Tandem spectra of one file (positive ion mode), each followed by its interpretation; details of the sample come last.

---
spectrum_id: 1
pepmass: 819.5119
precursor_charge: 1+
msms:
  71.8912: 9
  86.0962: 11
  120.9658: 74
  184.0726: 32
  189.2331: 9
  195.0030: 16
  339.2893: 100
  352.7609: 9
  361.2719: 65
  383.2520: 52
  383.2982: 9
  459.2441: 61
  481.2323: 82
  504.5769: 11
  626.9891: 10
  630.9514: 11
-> Unknown. Eluted at 13.6 min. CE 27.5.

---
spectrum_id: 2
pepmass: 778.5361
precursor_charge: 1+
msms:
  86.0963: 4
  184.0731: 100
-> C44H77NO8P+; most likely C44H76NO8P as [M+H]+. No structure assigned. Likely class: Glycerophospholipids. Estimated probability 0.97. Eluted at 13.6 min. CE 27.5.

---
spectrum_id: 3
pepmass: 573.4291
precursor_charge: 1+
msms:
  57.0700: 4
  71.0858: 4
  72.0442: 5  # C3H6NO+
  78.0370: 7  # C2H8NS+
  80.0811: 3
  81.0698: 5  # C6H9+
  94.8600: 3
  95.0854: 8  # C7H11+
  102.0371: 6  # C4H8NS+
  114.0371: 5  # C5H8NS+
  131.0631: 7  # C5H11N2S+
  132.0474: 14  # C5H10NOS+
  149.0741: 100  # C5H13N2OS+
  203.7867: 3
  261.1270: 16
  295.3001: 13  # C20H39O+
  324.3252: 4  # C21H42NO+
  366.3354: 92  # C23H44NO2+
  426.3330: 5
  443.3652: 49  # C25H51N2O2S+ loss of C6H10O3
  491.9168: 4
  555.4173: 48  # C31H59N2O4S+ loss of H2O
-> C31H61N2O5S+; most likely C31H60N2O5S as [M+H]+. No structure assigned. Estimated probability 0.90. Eluted at 13.2 min. CE 27.5.
Possible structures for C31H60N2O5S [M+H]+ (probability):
- 0.21 CCCCCCCCCCCCCCCCCCCC(=O)SCCNC(=O)CCNC(=O)C(O)C(C)(C)CO (in silico)
- 0.79 none of these

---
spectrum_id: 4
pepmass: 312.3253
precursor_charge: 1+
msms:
  57.0702: 2  # C4H9+
  60.0446: 4  # C2H6NO+
  78.0785: 1
  85.1010: 1  # C6H13+
  164.9296: 1
  312.3254: 100  # precursor
-> Ion formula C20H42NO+; adduct and structure open. Estimated probability 0.99. Eluted at 13.3 min. CE 27.5.
Possible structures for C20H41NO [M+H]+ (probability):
- 0.24 N-octadecylacetamide, CCCCCCCCCCCCCCCCCCNC(C)=O
- 0.04 2-octadecan-2-yloxazetidine, CCCCCCCCCCCCCCCCC(C)N1CCO1
- 0.72 none of these

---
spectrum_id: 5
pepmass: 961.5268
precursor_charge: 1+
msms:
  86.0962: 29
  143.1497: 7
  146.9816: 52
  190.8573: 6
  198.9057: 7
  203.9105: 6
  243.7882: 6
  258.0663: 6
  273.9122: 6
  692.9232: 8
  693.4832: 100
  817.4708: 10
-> Unknown. Eluted at 13.6 min. CE 27.5.

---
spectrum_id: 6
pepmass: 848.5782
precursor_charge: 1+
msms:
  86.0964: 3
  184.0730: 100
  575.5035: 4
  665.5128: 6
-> C48H83NO9P+; most likely C48H82NO9P as [M+H]+. No structure assigned. Likely class: Glycerophospholipids. Estimated probability 0.90. Eluted at 13.2 min. CE 27.5.

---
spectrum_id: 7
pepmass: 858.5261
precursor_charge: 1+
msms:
  67.0542: 38  # C5H7+
  79.0539: 23  # C6H7+
  81.0698: 90  # C6H9+
  91.0540: 100  # C7H7+
  95.0853: 39  # C7H11+
  105.0698: 39  # C8H9+
  107.0854: 26  # C8H11+
  119.0855: 28  # C9H11+
  121.1009: 25  # C9H13+
  133.1013: 40  # C10H13+
  135.1176: 30  # C10H15+
  145.0997: 27
  203.1793: 39  # C15H23+
  292.0514: 28
  325.2230: 24  # C15H33O7+
  387.2891: 100  # C25H39O3+
  673.5130: 83
  856.8545: 25
-> C48H77NO10P+; most likely C48H76NO10P as [M+H]+. No structure assigned. Estimated probability 0.94. Eluted at 13.4 min. CE 27.5.

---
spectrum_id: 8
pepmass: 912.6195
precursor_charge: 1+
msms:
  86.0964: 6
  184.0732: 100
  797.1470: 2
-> No annotation. Eluted at 13.7 min. CE 27.5.

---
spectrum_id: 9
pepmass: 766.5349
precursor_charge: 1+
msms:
  57.0701: 15  # C4H9+
  67.0541: 12  # C5H7+
  71.0852: 11  # C5H11+
  81.0695: 14  # C6H9+
  85.1013: 12  # C6H13+
  95.0852: 15  # C7H11+
  97.1015: 11  # C7H13+
  102.1276: 100  # C6H16N+
  117.0687: 10
  121.1004: 9  # C9H13+
  131.0853: 17  # C10H11+
  184.0729: 62
  201.1636: 13  # C15H21+
  341.3038: 70  # C21H41O3+
  344.1322: 9
  478.3558: 12  # C29H51O3P+•
  561.5850: 12
  625.5182: 17  # C41H69O4+ loss of C2H8NO4P
-> Ion formula C43H77NO8P+; adduct and structure open. Estimated probability 0.95. Eluted at 13.4 min. CE 27.5.

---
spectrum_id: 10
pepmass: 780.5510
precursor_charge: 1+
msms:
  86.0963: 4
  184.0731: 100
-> C44H79NO8P+; most likely C44H78NO8P as [M+H]+. No structure assigned. Likely class: Glycerophospholipids. Estimated probability 1.00. Eluted at 13.6 min. CE 27.5.

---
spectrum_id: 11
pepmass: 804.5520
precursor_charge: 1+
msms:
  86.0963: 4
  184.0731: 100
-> Lipid PC 38:7 (C46H78NO8P, [M+H]+); chains and positions are not fixed. Estimated probability 1.00. Eluted at 13.2 min. CE 27.5.

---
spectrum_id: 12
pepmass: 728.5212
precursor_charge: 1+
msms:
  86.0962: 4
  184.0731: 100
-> Lipid PC 32:3 (C40H74NO8P, [M+H]+); chains and positions are not fixed. Estimated probability 0.97. Eluted at 13.3 min. CE 27.5.

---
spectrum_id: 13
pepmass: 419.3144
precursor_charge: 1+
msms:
  57.0702: 20  # C4H9+
  71.0856: 48  # C5H11+
  85.1011: 29  # C6H13+
  149.0232: 100  # C8H5O3+
  167.0337: 5  # C8H7O4+
-> Formula only (level 4): C26H42O4, [M+H]+. Eluted at 13.6 min. CE 27.5.

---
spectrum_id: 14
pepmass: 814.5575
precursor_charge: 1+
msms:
  64.9243: 2
  67.0542: 3
  69.0698: 4
  79.0540: 2
  83.0854: 3
  85.9861: 2
  90.9332: 2
  91.0541: 2
  93.0700: 3
  95.0854: 6  # C7H11+
  97.1014: 3
  107.0854: 2
  109.1009: 3
  119.0855: 4  # C9H11+
  133.1007: 3
  184.0729: 29
  203.1790: 9  # C15H23+
  265.2498: 3
  269.2253: 4
  339.2477: 2
  339.2888: 100  # C21H39O3+
  339.3207: 2
  361.2722: 33  # C23H37O3+
  424.0028: 3
  566.3445: 2
-> Ion formula C44H81NO10P+; adduct and structure open. Estimated probability 0.99. Eluted at 13.6 min. CE 27.5.

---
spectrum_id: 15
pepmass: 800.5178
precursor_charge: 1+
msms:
  86.0964: 43  # C5H12N+
  146.9816: 63  # C2H5NaO4P+
  164.9924: 2
  184.0731: 69
  513.2350: 5  # C27H39NaO6P+
  595.4714: 15
  617.4531: 100
  741.4435: 11  # C41H67NaO8P+ loss of C3H9N
-> C44H76NNaO8P+; most likely C44H76NO8P as [M+Na]+. No structure assigned. Likely class: Glycerophospholipids. Estimated probability 0.92. Eluted at 13.6 min. CE 27.5.

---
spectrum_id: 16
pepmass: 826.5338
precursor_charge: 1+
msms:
  86.0964: 17  # C5H12N+
  146.9815: 36  # C2H5NaO4P+
  184.0732: 100
  643.4680: 40
  767.4631: 3
-> Ion formula C46H78NNaO8P+; adduct and structure open. This ion alone may not settle the call. Estimated probability 0.96. Eluted at 13.3 min. CE 27.5.

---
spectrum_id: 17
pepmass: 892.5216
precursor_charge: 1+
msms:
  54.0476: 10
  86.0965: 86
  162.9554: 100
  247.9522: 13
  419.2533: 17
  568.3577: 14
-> Unassigned. Eluted at 13.6 min. CE 27.5.

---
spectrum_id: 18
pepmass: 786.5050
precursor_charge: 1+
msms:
  55.0546: 7  # C4H7+
  67.0543: 21  # C5H7+
  69.0699: 6  # C5H9+
  79.0542: 28  # C6H7+
  81.0699: 28  # C6H9+
  83.0854: 6  # C6H11+
  91.0541: 30  # C7H7+
  93.0699: 36  # C7H9+
  95.0854: 31  # C7H11+
  105.0697: 17  # C8H9+
  107.0854: 23  # C8H11+
  109.1011: 13  # C8H13+
  117.0697: 15  # C9H9+
  119.0854: 21  # C9H11+
  121.1010: 28  # C9H13+
  129.0699: 7  # C10H9+
  131.0853: 23  # C10H11+
  133.1010: 16  # C10H13+
  135.1165: 14  # C10H15+
  143.0854: 6  # C11H11+
  145.1012: 16  # C11H13+
  147.1166: 8  # C11H15+
  149.1325: 7  # C11H17+
  157.1006: 5  # C12H13+
  159.1165: 10  # C12H15+
  161.1322: 8  # C12H17+
  171.1163: 3
  173.1322: 8  # C13H17+
  184.0730: 56
  187.1480: 3
  201.1632: 7  # C15H21+
  261.2204: 7  # C18H29O+
  304.2649: 4
  335.2578: 8  # C21H35O3+
  354.2791: 7  # C24H36NO+
  645.4863: 100  # C43H65O4+ loss of C2H8NO4P
-> Ion formula C45H73NO8P+; adduct and structure open. Likely class: Glycerophospholipids. Estimated probability 1.00. Eluted at 13.4 min. CE 27.5.

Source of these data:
MS platform: Thermo Q Exactive Orbitrap
Method: positive mode
Run type: pooled QC
Sample metadata: genotype: WT; sample source: Heart; chromatography: Reversed phase; Imtakt Cadenza CD-C18 (150 x 2.1mm, 3um); material: Heart
Data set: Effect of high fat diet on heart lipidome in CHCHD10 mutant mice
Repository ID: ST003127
